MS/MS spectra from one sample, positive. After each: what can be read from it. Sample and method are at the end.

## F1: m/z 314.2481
79.0549	35	C6H7+
81.0705	31	C6H9+
91.0548	73	C7H7+
93.0704	29	C7H9+
105.0704	70	C8H9+
117.0702	69	C9H9+
119.0859	50	C9H11+
129.0701	39	C10H9+
131.0858	84	C10H11+
133.1014	29	C10H13+
143.0857	37	C11H11+
145.1013	86	C11H13+
157.1012	44	C12H13+
159.1171	50	C12H15+
199.1484	24	C15H19+
201.1640	51	C15H21+
227.1434	28	C16H19O+ (C5H13N lost)
314.2479	100	C21H32NO+ (precursor)
Annotation: Ion formula C21H32NO+; adduct and structure open. Eluted at 503 s.

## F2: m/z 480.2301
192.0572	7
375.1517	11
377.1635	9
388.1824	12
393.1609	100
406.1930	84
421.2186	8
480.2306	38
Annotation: Unknown. Eluted at 291 s.

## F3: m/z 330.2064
79.0549	19	C6H7+
81.0706	13	C6H9+
91.0548	26	C7H7+
93.0705	21	C7H9+
105.0704	24	C8H9+
107.0860	14	C8H11+
117.0703	14	C9H9+
119.0859	24	C9H11+
129.0702	38	C10H9+
131.0858	47	C10H11+
133.1015	17	C10H13+
143.0858	39	C11H11+
145.1014	32	C11H13+
157.1014	49	C12H13+
159.1170	10	C12H15+
171.1170	58	C13H15+
185.1327	19	C14H17+
213.1640	100	C16H21+
Annotation: Ion formula C20H28NO3+; adduct and structure open. Eluted at 406 s.

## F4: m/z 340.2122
79.0549	54	C6H7+
81.0706	51	C6H9+
91.0548	100	C7H7+
93.0705	48	C7H9+
105.0704	69	C8H9+
117.0703	69	C9H9+
119.0859	40	C9H11+
128.0624	37	C10H8+•
129.0702	85	C10H9+
130.0865	36
131.0858	72	C10H11+
141.0700	50	C11H9+
143.0858	87	C11H11+
145.1013	37	C11H13+
155.0857	48	C12H11+
157.1014	34	C12H13+
169.1013	46	C13H13+
211.1484	25	C16H19+
Annotation: Ion formula C18H30NO5+; adduct and structure open. Eluted at 263 s.

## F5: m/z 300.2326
79.0549	33	C6H7+
81.0705	27	C6H9+
91.0548	77	C7H7+
105.0704	70	C8H9+
117.0703	71	C9H9+
119.0860	58	C9H11+
129.0701	35	C10H9+
131.0858	85	C10H11+
133.1013	29	C10H13+
143.0856	38	C11H11+
145.1015	91	C11H13+
157.1016	43	C12H13+
159.1171	46	C12H15+
199.1487	25	C15H19+
201.1641	40	C15H21+ (C5H9NO lost)
227.1432	29	C16H19O+ (C4H11N lost)
244.1697	29	C16H22NO+ (C4H8 lost)
300.2327	100	C20H30NO+ (precursor)
Annotation: Ion formula C20H30NO+; adduct and structure open. Eluted at 477 s.

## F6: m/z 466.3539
79.0549	6	C6H7+
81.0707	14	C6H9+
83.0860	4	C6H11+
85.0291	64	C4H5O2+
93.0705	9	C7H9+
95.0863	16	C7H11+
105.0707	3	C8H9+
107.0860	4	C8H11+
109.1019	5	C8H13+
119.0861	4	C9H11+
121.1021	7	C9H13+
133.1016	4	C10H13+
144.1025	6	C7H14NO2+
194.9355	4
262.9234	6
269.2260	3
309.6704	4
466.3533	100	C27H48NO5+ (precursor)
Annotation: Lipid: CAR 20:3;O (C27H47NO5, [M+H]+). Eluted at 275 s.

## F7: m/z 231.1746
79.0550	25	C6H7+
81.0706	31	C6H9+
91.0548	24	C7H7+
93.0705	31	C7H9+
95.0861	32	C7H11+
105.0704	23	C8H9+
107.0861	20	C8H11+
109.0652	12	C7H9O+
119.0859	21	C9H11+
121.1016	22	C9H13+
131.0857	15	C10H11+
133.1014	20	C10H13+ (C6H10O lost)
135.0807	13	C9H11O+ (C7H12 lost)
143.0857	11	C11H11+ (C5H12O lost)
147.1170	11	C11H15+ (C5H8O lost)
149.0964	12	C10H13O+ (C6H10 lost)
171.1171	14	C13H15+ (C3H8O lost)
231.1746	100	C16H23O+ (precursor)
Annotation: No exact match. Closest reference: FA 18:4+1O, CCC=CCC1C(=O)C=CC1CCCCCCCC(=O)O ([M+H-H2O]+ 275.2006), shifted by -44.0262 (-C2H4O). That gives C16H23O+. The scaffold is a hypothesis. Eluted at 406 s.

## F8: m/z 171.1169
79.0549	1	C6H7+ (C7H8 lost)
88.9533	5
89.0715	2
91.0550	5	C7H7+ (C6H8 lost)
93.0706	2	C7H9+ (C6H6 lost)
100.1126	2
105.0704	2	C8H9+ (C5H6 lost)
115.0544	2	C9H7+ (C4H8 lost)
117.0703	1	C9H9+ (C4H6 lost)
128.0625	6	C10H8+•
129.0702	21	C10H9+ (C3H6 lost)
130.0780	2
131.0858	1	C10H11+ (C3H4 lost)
141.0699	3	C11H9+ (C2H6 lost)
142.0780	3	C11H10+•
143.0858	24	C11H11+ (C2H4 lost)
156.0936	9	C12H12+•
171.1171	100	C13H15+ (precursor)
Annotation: Ion formula C13H15+; adduct and structure open. Eluted at 407 s.

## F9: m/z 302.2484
109.0526	2
122.0606	3	C7H8NO+
136.0760	2	C8H10NO+
237.9087	3
246.1856	40	C16H24NO+ (C4H8 lost)
302.2482	100	C20H32NO+ (precursor)
Annotation: Tentative composition C20H32NO+. Eluted at 288 s.

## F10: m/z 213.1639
79.0549	10	C6H7+
81.0706	7	C6H9+
91.0548	15	C7H7+
93.0705	10	C7H9+
95.0861	6	C7H11+
105.0704	14	C8H9+
117.0702	8	C9H9+ (C7H12 lost)
119.0859	15	C9H11+ (C7H10 lost)
129.0702	19	C10H9+ (C6H12 lost)
131.0858	23	C10H11+ (C6H10 lost)
133.1014	8	C10H13+ (C6H8 lost)
143.0857	22	C11H11+ (C5H10 lost)
145.1013	16	C11H13+ (C5H8 lost)
157.1014	23	C12H13+ (C4H8 lost)
159.1170	6	C12H15+ (C4H6 lost)
171.1170	27	C13H15+ (C3H6 lost)
185.1327	12	C14H17+ (C2H4 lost)
213.1640	100	C16H21+ (precursor)
Annotation: Ion formula C16H21+; adduct and structure open. Eluted at 406 s.

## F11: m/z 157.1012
79.0548	3	C6H7+ (C6H6 lost)
91.0550	6	C7H7+ (C5H6 lost)
92.9488	4
115.0549	9	C9H7+ (C3H6 lost)
115.9645	29
116.0624	5	C9H8+•
117.0704	3	C9H9+ (C3H4 lost)
128.0622	10	C10H8+•
129.0702	44	C10H9+ (C2H4 lost)
133.9751	5
141.0697	7	C11H9+ (CH4 lost)
142.0779	41	C11H10+•
157.1014	100	C12H13+ (precursor)
Annotation: Ion formula C12H13+; adduct and structure open. Co-elutes with F10, which gives this ion as a fragment: possibly formed in the source. Eluted at 406 s.

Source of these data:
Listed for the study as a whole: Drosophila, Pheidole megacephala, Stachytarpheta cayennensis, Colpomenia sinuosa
Acquired on: Q Exactive
Latitude and longitude as deposited: 21.64 N, 158.07 W
Method: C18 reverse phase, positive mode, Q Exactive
Material: insect
Extract: methanol-water (4:1)
Data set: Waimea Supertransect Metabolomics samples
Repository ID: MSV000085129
